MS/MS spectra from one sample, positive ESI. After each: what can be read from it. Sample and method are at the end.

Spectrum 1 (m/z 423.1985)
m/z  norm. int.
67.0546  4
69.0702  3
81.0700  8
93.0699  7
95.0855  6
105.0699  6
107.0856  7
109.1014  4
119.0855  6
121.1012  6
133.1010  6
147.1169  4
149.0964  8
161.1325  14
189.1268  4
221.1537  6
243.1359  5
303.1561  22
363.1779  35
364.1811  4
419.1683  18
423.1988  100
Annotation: Ion C20H32NaO8+, likely [M+Na]+ of C20H32O8; structure open. Estimated probability 0.98. Retention 327 s.
Annotated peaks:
  67.0546 C5H7+
  69.0702 C5H9+
  81.0700 C6H9+
  93.0699 C7H9+
  95.0855 C7H11+
  105.0699 C8H9+
  107.0856 C8H11+
  109.1014 C8H13+
  119.0855 C9H11+
  121.1012 C9H13+
  147.1169 C11H15+
  149.0964 C10H13O+
  161.1325 C12H17+
  189.1268 C13H17O+
  221.1537 C14H21O2+
  243.1359 C14H20NaO2+ loss of C6H12O6
  303.1561 C16H24NaO4+ loss of C4H8O4
  363.1779 C18H28NaO6+ loss of C2H4O2
  423.1988 precursor

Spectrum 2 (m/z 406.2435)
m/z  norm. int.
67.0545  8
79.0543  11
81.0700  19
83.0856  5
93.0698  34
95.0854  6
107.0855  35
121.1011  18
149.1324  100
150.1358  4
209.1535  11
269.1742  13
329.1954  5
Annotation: Ion C19H36NO8+, likely [M+NH4]+ of C19H32O8; structure open. Estimated probability 1.00. Retention 325 s.
Annotated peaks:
  67.0545 C5H7+
  79.0543 C6H7+
  81.0700 C6H9+
  83.0856 C6H11+
  93.0698 C7H9+
  95.0854 C7H11+
  107.0855 C8H11+
  121.1011 C9H13+
  149.1324 C11H17+
  209.1535 C13H21O2+ loss of C6H15NO6
  269.1742 C15H25O4+ loss of C4H11NO4
  329.1954 C17H29O6+ loss of C2H7NO2

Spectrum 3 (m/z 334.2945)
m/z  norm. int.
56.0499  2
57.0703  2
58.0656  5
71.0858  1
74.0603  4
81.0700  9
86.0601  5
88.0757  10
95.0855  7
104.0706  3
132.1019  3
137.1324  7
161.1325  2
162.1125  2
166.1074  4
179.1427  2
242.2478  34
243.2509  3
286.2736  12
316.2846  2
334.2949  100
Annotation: Best ion formula, uncertain: C18H40NO4+. Estimated probability 0.63. Retention 331 s.
Annotated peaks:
  56.0499 C3H6N+
  57.0703 C4H9+
  58.0656 C3H8N+
  71.0858 C5H11+
  74.0603 C3H8NO+
  81.0700 C6H9+
  86.0601 C4H8NO+
  88.0757 C4H10NO+
  95.0855 C7H11+
  104.0706 C4H10NO2+
  132.1019 C6H14NO2+
  137.1324 C10H17+ loss of C8H23NO4
  161.1325 C12H17+ loss of C6H23NO4
  162.1125 C7H16NO3+ loss of C11H24O
  166.1074 C6H16NO4+ loss of C12H24
  179.1427 C12H19O+ loss of C6H21NO3
  242.2478 C15H32NO+ loss of C3H8O3
  286.2736 C17H36NO2+ loss of CH4O2
  316.2846 C18H38NO3+ loss of H2O
  334.2949 precursor

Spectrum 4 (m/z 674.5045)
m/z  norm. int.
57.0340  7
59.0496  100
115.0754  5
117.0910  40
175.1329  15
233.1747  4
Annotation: C33H68O12, seen as [M+NH4]+; assigned to PPG (11), CC(O)COC(C)COC(C)COC(C)COC(C)COC(C)COC(C)COC(C)COC(C)COC(C)COC(C)CO. Estimated probability 0.94. Retention 329 s.
Structure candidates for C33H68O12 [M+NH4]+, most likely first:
  PPG (11), CC(O)COC(C)COC(C)COC(C)COC(C)COC(C)COC(C)COC(C)COC(C)COC(C)COC(C)CO 0.94
  something else 0.06
Annotated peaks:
  57.0340 C3H5O+
  59.0496 C3H7O+
  115.0754 C6H11O2+
  117.0910 C6H13O2+
  175.1329 C9H19O3+
  233.1747 C12H25O4+

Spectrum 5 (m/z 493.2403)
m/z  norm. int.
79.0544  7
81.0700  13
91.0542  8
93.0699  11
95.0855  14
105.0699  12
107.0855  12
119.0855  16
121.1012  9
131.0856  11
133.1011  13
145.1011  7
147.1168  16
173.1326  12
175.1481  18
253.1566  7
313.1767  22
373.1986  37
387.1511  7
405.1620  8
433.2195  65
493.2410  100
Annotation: Ion C24H38NaO9+, likely [M+Na]+ of C24H38O9; structure open. Estimated probability 0.90. Retention 331 s.
Annotated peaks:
  79.0544 C6H7+
  81.0700 C6H9+
  91.0542 C7H7+
  93.0699 C7H9+
  95.0855 C7H11+
  105.0699 C8H9+
  107.0855 C8H11+
  119.0855 C9H11+
  121.1012 C9H13+
  131.0856 C10H11+
  145.1011 C11H13+
  147.1168 C11H15+
  173.1326 C13H17+
  175.1481 C13H19+
  253.1566 C16H22NaO+
  313.1767 C18H26NaO3+ loss of C6H12O6
  373.1986 C20H30NaO5+ loss of C4H8O4
  433.2195 C22H34NaO7+ loss of C2H4O2
  493.2410 precursor

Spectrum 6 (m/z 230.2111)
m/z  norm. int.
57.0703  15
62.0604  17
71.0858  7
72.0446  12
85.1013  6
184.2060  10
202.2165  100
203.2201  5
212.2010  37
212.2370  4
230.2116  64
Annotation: Ion C13H28NO2+, likely [M+H]+ of C13H27NO2; structure open. Estimated probability 0.95. Retention 328 s.
Annotated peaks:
  57.0703 C4H9+ loss of C9H19NO2
  62.0604 C2H8NO+ loss of C11H20O
  71.0858 C5H11+ loss of C8H17NO2
  72.0446 C3H6NO+ loss of C10H22O
  85.1013 C6H13+ loss of C7H15NO2
  184.2060 C12H26N+ loss of CH2O2
  202.2165 C12H28NO+ loss of CO
  212.2010 C13H26NO+ loss of H2O
  230.2116 precursor

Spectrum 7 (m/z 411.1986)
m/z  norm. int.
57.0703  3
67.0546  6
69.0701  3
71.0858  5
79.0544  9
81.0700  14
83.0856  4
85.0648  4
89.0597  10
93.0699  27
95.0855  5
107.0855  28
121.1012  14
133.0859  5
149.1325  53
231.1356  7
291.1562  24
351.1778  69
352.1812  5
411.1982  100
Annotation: Ion C19H32NaO8+, likely [M+Na]+ of C19H32O8; structure open. Likely class: Carboxylic acids and derivatives. Estimated probability 0.99. Retention 326 s.
Annotated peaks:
  57.0703 C4H9+
  67.0546 C5H7+
  69.0701 C5H9+
  71.0858 C5H11+
  79.0544 C6H7+
  81.0700 C6H9+
  83.0856 C6H11+
  85.0648 C5H9O+
  89.0597 C4H9O2+
  93.0699 C7H9+
  95.0855 C7H11+
  107.0855 C8H11+
  121.1012 C9H13+
  149.1325 C11H17+
  231.1356 C13H20NaO2+ loss of C6H12O6
  291.1562 C15H24NaO4+ loss of C4H8O4
  351.1778 C17H28NaO6+ loss of C2H4O2
  411.1982 precursor

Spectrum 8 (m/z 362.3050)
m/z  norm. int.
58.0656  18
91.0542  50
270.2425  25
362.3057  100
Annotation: Composition C23H40NO2+; not identified further. Likely class: Benzene and substituted derivatives. Estimated probability 1.00. Retention 327 s.
Annotated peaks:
  58.0656 C3H8N+
  91.0542 C7H7+
  270.2425 C16H32NO2+ loss of C7H8
  362.3057 precursor

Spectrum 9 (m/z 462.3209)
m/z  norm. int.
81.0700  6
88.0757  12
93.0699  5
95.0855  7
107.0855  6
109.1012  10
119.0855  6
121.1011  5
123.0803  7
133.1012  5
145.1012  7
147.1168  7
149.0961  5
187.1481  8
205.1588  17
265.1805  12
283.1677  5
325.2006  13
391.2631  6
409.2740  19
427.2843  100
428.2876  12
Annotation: Composition C27H44NO5+; not identified further. Estimated probability 1.00. Retention 326 s.
Annotated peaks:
  81.0700 C6H9+
  93.0699 C7H9+
  95.0855 C7H11+
  107.0855 C8H11+
  109.1012 C8H13+
  119.0855 C9H11+
  121.1011 C9H13+
  123.0803 C8H11O+
  145.1012 C11H13+
  147.1168 C11H15+
  149.0961 C10H13O+
  187.1481 C14H19+
  205.1588 C14H21O+
  265.1805 C16H25O3+ loss of C11H19NO2
  325.2006 C18H29O5+ loss of C9H15N
  391.2631 C27H35O2+ loss of H9NO3
  409.2740 C27H37O3+ loss of 2 H2O + NH3
  427.2843 C27H39O4+ loss of H2O + NH3

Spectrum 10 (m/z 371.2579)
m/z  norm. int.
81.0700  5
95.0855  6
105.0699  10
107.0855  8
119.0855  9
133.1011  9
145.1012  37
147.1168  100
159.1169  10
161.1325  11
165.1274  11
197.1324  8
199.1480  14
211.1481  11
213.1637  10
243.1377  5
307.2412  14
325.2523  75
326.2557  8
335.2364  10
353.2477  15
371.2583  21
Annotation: Composition C24H35O3+; not identified further. Estimated probability 1.00. Retention 327 s.
Annotated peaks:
  81.0700 C6H9+
  95.0855 C7H11+
  105.0699 C8H9+
  107.0855 C8H11+
  119.0855 C9H11+
  145.1012 C11H13+
  147.1168 C11H15+
  159.1169 C12H15+
  161.1325 C12H17+
  165.1274 C11H17O+
  197.1324 C15H17+ loss of C9H18O3
  199.1480 C15H19+ loss of C9H16O3
  211.1481 C16H19+ loss of C8H16O3
  213.1637 C16H21+ loss of C8H14O3
  243.1377 C16H19O2+ loss of C8H16O
  307.2412 C23H31+ loss of CH2O2 + H2O
  325.2523 C23H33O+ loss of CH2O2
  335.2364 C24H31O+ loss of 2 H2O
  353.2477 C24H33O2+ loss of H2O
  371.2583 precursor

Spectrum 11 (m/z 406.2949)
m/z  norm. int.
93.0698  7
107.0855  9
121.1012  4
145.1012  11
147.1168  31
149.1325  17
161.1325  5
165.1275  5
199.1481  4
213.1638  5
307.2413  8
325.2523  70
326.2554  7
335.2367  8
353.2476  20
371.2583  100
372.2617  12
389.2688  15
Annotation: Composition C24H40NO4+; not identified further. Likely class: Steroids and steroid derivatives. Estimated probability 1.00. Retention 328 s.
Annotated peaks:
  93.0698 C7H9+
  107.0855 C8H11+
  121.1012 C9H13+
  145.1012 C11H13+
  147.1168 C11H15+
  149.1325 C11H17+
  161.1325 C12H17+
  165.1275 C11H17O+
  199.1481 C15H19+
  213.1638 C16H21+ loss of C8H19NO4
  307.2413 C23H31+ loss of CH9NO4
  325.2523 C23H33O+ loss of CH7NO3
  335.2367 C24H31O+ loss of H9NO3
  353.2476 C24H33O2+ loss of 2 H2O + NH3
  371.2583 C24H35O3+ loss of H2O + NH3
  389.2688 C24H37O4+ loss of NH3

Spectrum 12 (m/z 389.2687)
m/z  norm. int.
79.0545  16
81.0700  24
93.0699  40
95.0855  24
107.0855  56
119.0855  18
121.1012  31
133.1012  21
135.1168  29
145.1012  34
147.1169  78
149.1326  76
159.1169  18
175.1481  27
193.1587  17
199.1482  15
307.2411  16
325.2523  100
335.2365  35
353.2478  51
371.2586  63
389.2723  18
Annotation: Composition C24H37O4+; not identified further. Likely class: Steroids and steroid derivatives. Estimated probability 1.00. Retention 331 s.
Annotated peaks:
  79.0545 C6H7+
  81.0700 C6H9+
  93.0699 C7H9+
  95.0855 C7H11+
  107.0855 C8H11+
  119.0855 C9H11+
  121.1012 C9H13+
  135.1168 C10H15+
  145.1012 C11H13+
  147.1169 C11H15+
  149.1326 C11H17+
  159.1169 C12H15+
  175.1481 C13H19+
  193.1587 C13H21O+ loss of C11H16O3
  199.1482 C15H19+ loss of C9H18O4
  307.2411 C23H31+ loss of CH6O4
  325.2523 C23H33O+ loss of CH2O2 + H2O
  335.2365 C24H31O+ loss of 3 H2O
  353.2478 C24H33O2+ loss of 2 H2O
  371.2586 C24H35O3+ loss of H2O
  389.2723 precursor

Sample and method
Sample origin: Homo sapiens
Mass spectrometer: Q Exactive
Study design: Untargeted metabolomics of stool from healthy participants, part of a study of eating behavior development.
Method: C18 RP-UHPLC, Q Exactive, positive mode
Clinical group: healthy
Extract: ethanol-water (9:1)
Material: stool
Dataset: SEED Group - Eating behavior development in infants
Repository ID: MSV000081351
